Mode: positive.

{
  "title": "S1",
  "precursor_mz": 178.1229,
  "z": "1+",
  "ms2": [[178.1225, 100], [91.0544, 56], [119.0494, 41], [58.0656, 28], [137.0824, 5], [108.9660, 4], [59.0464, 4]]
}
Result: Ion formula C11H16NO+; adduct and structure open. Estimated probability 1.00. Retention time: 1317 s.
Peak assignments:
- 178.1225 C11H16NO+ (precursor)
- 119.0494 C8H7O+
- 91.0544 C7H7+
- 58.0656 C3H8N+
Structure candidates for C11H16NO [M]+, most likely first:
- 0.34 (3-formylphenyl)methyl-trimethylazanium, C[N+](C)(C)Cc1cccc(C=O)c1
- 0.27 (2-formylphenyl)methyl-trimethylazanium, C[N+](C)(C)Cc1ccccc1C=O
- 0.16 trimethyl(phenacyl)azanium, C[N+](C)(C)CC(=O)c1ccccc1
- 0.04 (4-formylphenyl)methyl-trimethylazanium, C[N+](C)(C)Cc1ccc(C=O)cc1
- 0.19 something else

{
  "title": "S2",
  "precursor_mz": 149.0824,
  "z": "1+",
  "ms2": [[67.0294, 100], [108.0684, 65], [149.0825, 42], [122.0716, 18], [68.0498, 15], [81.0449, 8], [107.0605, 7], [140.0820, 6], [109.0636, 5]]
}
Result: Ion formula C7H9N4+; adduct and structure open. Estimated probability 1.00. Retention time: 1323 s.
Peak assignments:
- 149.0825 C7H9N4+ (precursor)
- 122.0716 C6H8N3+
- 108.0684 C6H8N2+•
- 107.0605 C6H7N2+
- 81.0449 C4H5N2+
- 68.0498 C4H6N+
- 67.0294 C3H3N2+

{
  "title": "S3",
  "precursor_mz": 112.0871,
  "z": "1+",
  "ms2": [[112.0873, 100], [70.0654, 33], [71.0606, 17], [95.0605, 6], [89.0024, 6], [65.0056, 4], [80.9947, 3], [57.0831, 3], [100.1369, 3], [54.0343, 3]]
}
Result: Ion formula C5H10N3+; adduct and structure open. Estimated probability 0.99. Retention time: 1318 s.
Peak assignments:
- 112.0873 C5H10N3+ (precursor)
- 95.0605 C5H7N2+
- 71.0606 C3H7N2+
- 70.0654 C4H8N+
- 54.0343 C3H4N+

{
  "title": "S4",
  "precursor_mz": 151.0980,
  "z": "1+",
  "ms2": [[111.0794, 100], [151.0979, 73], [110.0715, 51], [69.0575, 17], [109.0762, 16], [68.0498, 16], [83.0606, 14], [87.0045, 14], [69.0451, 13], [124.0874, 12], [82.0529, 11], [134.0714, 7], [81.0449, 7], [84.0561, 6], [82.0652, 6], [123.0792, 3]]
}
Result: Ion formula C7H11N4+; adduct and structure open. Estimated probability 0.99. Retention time: 1318 s.
Peak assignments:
- 151.0979 C7H11N4+ (precursor)
- 134.0714 C7H8N3+
- 124.0874 C6H10N3+
- 110.0715 C5H8N3+
- 109.0762 C6H9N2+
- 84.0561 C3H6N3+
- 83.0606 C4H7N2+
- 82.0652 C5H8N+
- 81.0449 C4H5N2+
- 69.0451 C3H5N2+
- 68.0498 C4H6N+

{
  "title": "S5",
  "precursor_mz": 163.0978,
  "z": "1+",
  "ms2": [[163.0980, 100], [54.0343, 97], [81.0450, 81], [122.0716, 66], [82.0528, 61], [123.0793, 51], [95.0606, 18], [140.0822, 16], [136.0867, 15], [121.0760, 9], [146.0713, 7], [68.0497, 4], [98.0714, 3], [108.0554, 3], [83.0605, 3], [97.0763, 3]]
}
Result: Ion formula C8H11N4+; adduct and structure open. Estimated probability 1.00. Retention time: 1316 s.
Peak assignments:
- 163.0980 C8H11N4+ (precursor)
- 146.0713 C8H8N3+
- 136.0867 C7H10N3+
- 123.0793 C6H9N3+•
- 122.0716 C6H8N3+
- 121.0760 C7H9N2+
- 95.0606 C5H7N2+
- 81.0450 C4H5N2+
- 68.0497 C4H6N+
- 54.0343 C3H4N+

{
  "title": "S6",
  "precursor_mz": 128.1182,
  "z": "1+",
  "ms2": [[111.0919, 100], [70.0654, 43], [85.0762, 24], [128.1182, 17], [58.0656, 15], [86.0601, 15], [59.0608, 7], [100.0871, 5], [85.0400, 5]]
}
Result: Ion formula C6H14N3+; adduct and structure open. Estimated probability 1.00. Retention time: 1316 s.
Peak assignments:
- 128.1182 C6H14N3+ (precursor)
- 111.0919 C6H11N2+
- 100.0871 C4H10N3+
- 85.0762 C4H9N2+
- 70.0654 C4H8N+
- 59.0608 C2H7N2+
- 58.0656 C3H8N+
Structure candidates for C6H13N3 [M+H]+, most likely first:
- 0.12 (2-methyl-1,4,5,6-tetrahydropyrimidin-6-yl)methanamine, CC1=NCCC(CN)N1
- 0.06 3-(3-aminopropylamino)propanenitrile, N#CCCNCCCN
- 0.82 something else

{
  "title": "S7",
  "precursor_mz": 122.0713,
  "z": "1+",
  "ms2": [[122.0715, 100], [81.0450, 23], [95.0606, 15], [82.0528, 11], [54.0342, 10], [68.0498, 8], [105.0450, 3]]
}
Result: Ion formula C6H8N3+; adduct and structure open. Estimated probability 1.00. Retention time: 1322 s.
Peak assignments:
- 122.0715 C6H8N3+ (precursor)
- 105.0450 C6H5N2+
- 95.0606 C5H7N2+
- 81.0450 C4H5N2+
- 68.0498 C4H6N+
- 54.0342 C3H4N+

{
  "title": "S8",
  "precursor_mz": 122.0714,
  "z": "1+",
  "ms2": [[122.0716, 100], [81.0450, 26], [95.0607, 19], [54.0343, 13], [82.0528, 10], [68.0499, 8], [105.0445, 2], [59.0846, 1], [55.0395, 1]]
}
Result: Ion formula C6H8N3+; adduct and structure open. Estimated probability 1.00. Retention time: 1313 s.
Peak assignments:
- 122.0716 C6H8N3+ (precursor)
- 105.0445 C6H5N2+
- 95.0607 C5H7N2+
- 81.0450 C4H5N2+
- 68.0499 C4H6N+
- 54.0343 C3H4N+

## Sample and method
Species: Camellia sinensis
MS platform: Thermo Q-Exactive Focus
Study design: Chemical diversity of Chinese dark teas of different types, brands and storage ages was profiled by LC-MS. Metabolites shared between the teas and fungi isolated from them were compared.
This injection: material: dark tea leaves
Data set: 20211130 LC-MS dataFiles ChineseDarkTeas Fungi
Keywords: Chinese dark teas, fungi
